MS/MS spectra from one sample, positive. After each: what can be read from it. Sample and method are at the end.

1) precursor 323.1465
low abundance (≤ 5 %): 209.0789 [C9H14NaO4+] 97.1013 [C7H13+] 83.0858 [C6H11+] 247.2426 137.0573 [C6H10NaO2+] 237.1103 [C11H18NaO4+ (C4H6O2 lost)] 95.0856 [C7H11+] 265.2527 135.1168 [C10H15+] 191.0687 [C9H12NaO3+] 81.0702 [C6H9+] 109.1013 [C8H13+] 97.0647 [C6H9O+] 121.1010 [C9H13+] 219.0994 [C11H16NaO3+]
less abundant (5–20 %): 235.1305 [C12H20NaO3+ (C3H4O3 lost)] 282.2792 123.0417 [C5H8NaO2+] 177.0885 [C9H14NaO2+] 193.0837 [C9H14NaO3+]
abundant (> 20 %): 323.1469 [precursor] 265.1048 [C12H18NaO5+ (C3H6O lost)]
ID: C15H24NaO6+; most likely C15H24O6 as [M+Na]+. No structure assigned. Elutes at 674 s.

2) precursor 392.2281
less abundant (5–20 %): 95.0854 [C7H11+] 169.0863 [C9H13O3+] 109.1013 [C8H13+] 111.0442 [C6H7O2+] 81.0700 [C6H9+] 137.0961 [C9H13O+] 125.0597 [C7H9O2+] 99.0805 [C6H11O+] 85.0649 [C5H9O+] 79.0544 [C6H7+] 141.0909 [C8H13O2+] 121.1013 [C9H13+] 107.0857 [C8H11+] 157.0862 [C8H13O3+]
abundant (> 20 %): 97.0649 [C6H9O+] 113.0598 [C6H9O2+] 99.0441 [C5H7O2+] 115.0754 [C6H11O2+] 109.0650 [C7H9O+] 101.0598 [C5H9O2+] 123.0805 111.0805 [C7H11O+]
ID: Ion formula probably C18H34NO8+. Elutes at 676 s.

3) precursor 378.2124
less abundant (5–20 %): 109.0647 [C7H9O+] 85.0286 [C4H5O2+] 125.0598 [C7H9O2+] 83.0493 [C5H7O+] 99.0806 [C6H11O+] 137.0963 [C9H13O+] 131.0701 [C6H11O3+] 121.1012 [C9H13+] 139.0754 [C8H11O2+] 95.0492 [C6H7O+] 107.0854 [C8H11+]
abundant (> 20 %): 97.0649 [C6H9O+] 99.0441 [C5H7O2+] 123.0804 113.0597 [C6H9O2+] 101.0598 [C5H9O2+] 111.0805 [C7H11O+] 85.0649 [C5H9O+] 115.0752 [C6H11O2+] 95.0857 [C7H11+] 141.0912 [C8H13O2+] 93.0698 [C7H9+]
ID: Ion formula probably C17H32NO8+. Elutes at 677 s.
Structure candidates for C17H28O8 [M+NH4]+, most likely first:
  CCOC(=O)CCC1OCC(COC(=O)CCC2(C)OCC(C)O2)O1, p=0.11
  not listed, p=0.89

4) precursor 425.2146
less abundant (5–20 %): 181.0832 [C8H14NaO3+] 177.0888 [C9H14NaO2+] 351.1786 [C17H28NaO6+ (C3H6O2 lost)] 253.1043 [C11H18NaO5+] 307.1526 [C15H24NaO5+] 235.1309 [C12H20NaO3+] 277.1407 [C14H22NaO4+] 253.1410 [C12H22NaO4+] 209.0781 [C9H14NaO4+] 151.0735 [C7H12NaO2+] 221.1147 [C11H18NaO3+] 223.0938 [C10H16NaO4+] 197.0781 [C8H14NaO4+] 251.1247 [C12H20NaO4+]
abundant (> 20 %): 237.1099 [C11H18NaO4+] 425.2129 [precursor] 123.0417 [C5H8NaO2+] 179.0679 [C8H12NaO3+] 195.0992 [C9H16NaO3+] 295.1518 [C14H24NaO5+] 137.0574 [C6H10NaO2+] 193.0836 [C9H14NaO3+]
ID: C20H34NaO8+; most likely C20H34O8 as [M+Na]+. No structure assigned. Elutes at 679 s.

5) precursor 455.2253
less abundant (5–20 %): 179.0686 [C8H12NaO3+] 325.1620 [C15H26NaO6+] 121.0626 [C6H10NaO+] 235.1303 [C12H20NaO3+] 109.1012 [C8H13+] 151.0732 [C7H12NaO2+] 197.0783 [C8H14NaO4+] 283.1149 [C12H20NaO6+] 307.1514 [C15H24NaO5+] 223.0944 [C10H16NaO4+] 179.1049 [C9H16NaO2+]
abundant (> 20 %): 455.2234 [precursor] 123.0417 [C5H8NaO2+] 209.0786 [C9H14NaO4+] 267.1201 [C12H20NaO5+] 237.1097 [C11H18NaO4+] 193.0836 [C9H14NaO3+] 295.1518 [C14H24NaO5+] 137.0570 [C6H10NaO2+] 195.0994 [C9H16NaO3+] 181.0839 [C8H14NaO3+] 251.1270 [C14H19O4+]
ID: C21H36NaO9+; most likely C21H36O9 as [M+Na]+. No structure assigned. Elutes at 679 s.

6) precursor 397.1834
less abundant (5–20 %): 207.0993 [C10H16NaO3+] 267.1198 [C12H20NaO5+] 179.0681 [C8H12NaO3+] 323.1461 [C15H24NaO6+ (C3H6O2 lost)] 181.0838 [C8H14NaO3+] 195.0992 [C9H16NaO3+] 223.0942 [C10H16NaO4+] 121.0624 [C6H10NaO+] 365.1575 [C17H26NaO7+ (CH4O lost)] 177.0891 [C9H14NaO2+] 309.1681 [C15H26NaO5+ (C3H4O3 lost)] 309.1308 [C14H22NaO6+ (C4H8O2 lost)] 249.1102 [C12H18NaO4+] 95.0855 [C7H11+] 97.0647 [C6H9O+] 109.1011 [C8H13+]
abundant (> 20 %): 209.0787 [C9H14NaO4+] 397.1832 [precursor] 237.1100 [C11H18NaO4+] 123.0418 [C5H8NaO2+] 193.0838 [C9H14NaO3+] 137.0575 [C6H10NaO2+]
ID: C18H30NaO8+; most likely C18H30O8 as [M+Na]+. No structure assigned. Elutes at 682 s.

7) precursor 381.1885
less abundant (5–20 %): 323.1462 [C15H24NaO6+ (C3H6O lost)] 137.0573 [C6H10NaO2+] 223.0942 [C10H16NaO4+] 179.0683 [C8H12NaO3+] 251.1248 [C12H20NaO4+] 267.1206 [C12H20NaO5+] 179.1038 [C9H16NaO2+] 109.1010 [C8H13+] 307.1514 [C15H24NaO5+ (C3H6O2 lost)] 121.0626 [C6H10NaO+] 293.1724 [C15H26NaO4+ (C3H4O3 lost)] 163.0733 [C8H12NaO2+] 251.0894 [C11H16NaO5+] 177.0886 [C9H14NaO2+] 235.1306 [C12H20NaO3+] 321.1675 [C16H26NaO5+ (C2H4O2 lost)]
abundant (> 20 %): 381.1889 [precursor] 209.0786 [C9H14NaO4+] 195.0992 [C9H16NaO3+] 193.0836 [C9H14NaO3+] 123.0417 [C5H8NaO2+] 237.1100 [C11H18NaO4+]
ID: C18H30NaO7+; most likely C18H30O7 as [M+Na]+. No structure assigned. Elutes at 683 s.

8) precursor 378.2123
less abundant (5–20 %): 137.0963 [C9H13O+] 131.0704 [C6H11O3+] 85.0284 [C4H5O2+] 95.0492 [C6H7O+] 81.0700 [C6H9+] 99.0807 [C6H11O+] 125.0595 [C7H9O2+] 93.0700 [C7H9+] 83.0494 [C5H7O+] 121.1012 [C9H13+] 139.0752 [C8H11O2+]
abundant (> 20 %): 97.0648 [C6H9O+] 99.0441 [C5H7O2+] 123.0804 115.0755 [C6H11O2+] 113.0598 [C6H9O2+] 101.0598 [C5H9O2+] 111.0806 [C7H11O+] 95.0855 [C7H11+] 85.0649 [C5H9O+] 109.0648 [C7H9O+] 141.0907 [C8H13O2+]
ID: Ion formula probably C17H32NO8+. Elutes at 683 s.

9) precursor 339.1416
less abundant (5–20 %): 123.0804 223.0934 [C10H16NaO4+] 125.0210 [C4H6NaO3+] 121.0626 [C6H10NaO+] 251.1253 [C12H20NaO4+ (C3H4O3 lost)] 179.0679 [C8H12NaO3+] 195.0988 [C9H16NaO3+] 191.0679 [C9H12NaO3+] 177.0889 [C9H14NaO2+] 281.0995 [C12H18NaO6+ (C3H6O lost)] 95.0855 [C7H11+] 109.1012 [C8H13+] 251.0886 [C11H16NaO5+ (C4H8O2 lost)] 279.1202 [C13H20NaO5+ (C2H4O2 lost)] 181.0835 [C8H14NaO3+]
abundant (> 20 %): 209.0787 [C9H14NaO4+] 339.1408 [precursor] 123.0417 [C5H8NaO2+] 137.0574 [C6H10NaO2+] 265.1049 [C12H18NaO5+ (C3H6O2 lost)] 235.1309 [C12H20NaO3+] 193.0831 [C9H14NaO3+]
ID: C15H24NaO7+; most likely C15H24O7 as [M+Na]+. No structure assigned. Elutes at 688 s.

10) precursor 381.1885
low abundance (≤ 5 %): 123.0804 221.1150 [C11H18NaO3+]
less abundant (5–20 %): 237.1100 [C11H18NaO4+] 195.0993 [C9H16NaO3+] 323.1462 [C15H24NaO6+ (C3H6O lost)] 137.0573 [C6H10NaO2+] 223.0944 [C10H16NaO4+] 179.1042 [C9H16NaO2+] 179.0679 [C8H12NaO3+] 267.1199 [C12H20NaO5+] 251.1254 [C12H20NaO4+] 121.0626 [C6H10NaO+] 177.0884 [C9H14NaO2+] 163.0729 [C8H12NaO2+] 293.1728 [C15H26NaO4+ (C3H4O3 lost)] 293.1365 [C14H22NaO5+ (C4H8O2 lost)] 235.1307 [C12H20NaO3+] 307.1517 [C15H24NaO5+ (C3H6O2 lost)]
abundant (> 20 %): 381.1888 [precursor] 209.0785 [C9H14NaO4+] 193.0835 [C9H14NaO3+] 123.0416 [C5H8NaO2+]
ID: C18H30NaO7+; most likely C18H30O7 as [M+Na]+. No structure assigned. Elutes at 689 s.

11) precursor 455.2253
less abundant (5–20 %): 325.1619 [C15H26NaO6+] 251.1253 [C12H20NaO4+] 179.0677 [C8H12NaO3+] 223.0939 [C10H16NaO4+] 197.0784 [C8H14NaO4+] 121.0624 [C6H10NaO+] 235.1303 [C12H20NaO3+] 151.0730 [C7H12NaO2+] 177.0887 [C9H14NaO2+] 123.0805 251.0892 [C11H16NaO5+] 253.1056 [C11H18NaO5+]
abundant (> 20 %): 455.2249 [precursor] 123.0416 [C5H8NaO2+] 209.0784 [C9H14NaO4+] 237.1100 [C11H18NaO4+] 267.1205 [C12H20NaO5+] 193.0834 [C9H14NaO3+] 295.1516 [C14H24NaO5+] 137.0574 [C6H10NaO2+] 181.0835 [C8H14NaO3+] 195.0991 [C9H16NaO3+]
ID: C21H36NaO9+; most likely C21H36O9 as [M+Na]+. No structure assigned. Elutes at 693 s.

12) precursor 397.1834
less abundant (5–20 %): 137.0575 [C6H10NaO2+] 207.0995 [C10H16NaO3+] 179.0684 [C8H12NaO3+] 121.0626 [C6H10NaO+] 223.0947 [C10H16NaO4+] 323.1474 [C15H24NaO6+ (C3H6O2 lost)] 181.0838 [C8H14NaO3+] 195.0996 [C9H16NaO3+] 365.1559 177.0886 [C9H14NaO2+] 235.1301 [C12H20NaO3+] 239.0891 [C10H16NaO5+] 265.1046 [C12H18NaO5+] 309.1674 [C15H26NaO5+ (C3H4O3 lost)] 179.1041 [C9H16NaO2+] 97.0649 [C6H9O+]
abundant (> 20 %): 209.0785 [C9H14NaO4+] 397.1831 [precursor] 123.0417 [C5H8NaO2+] 237.1098 [C11H18NaO4+] 193.0835 [C9H14NaO3+] 267.1208 [C12H20NaO5+]
ID: C18H30NaO8+; most likely C18H30O8 as [M+Na]+. No structure assigned. Elutes at 694 s.

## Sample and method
Source given for the study: environmental samples
MS platform: Q Exactive
Sample metadata: setting: dark incubation experiment; material: seawater dissolved organic matter extract; extract: PPL solid-phase extraction, methanol eluate
Dataset: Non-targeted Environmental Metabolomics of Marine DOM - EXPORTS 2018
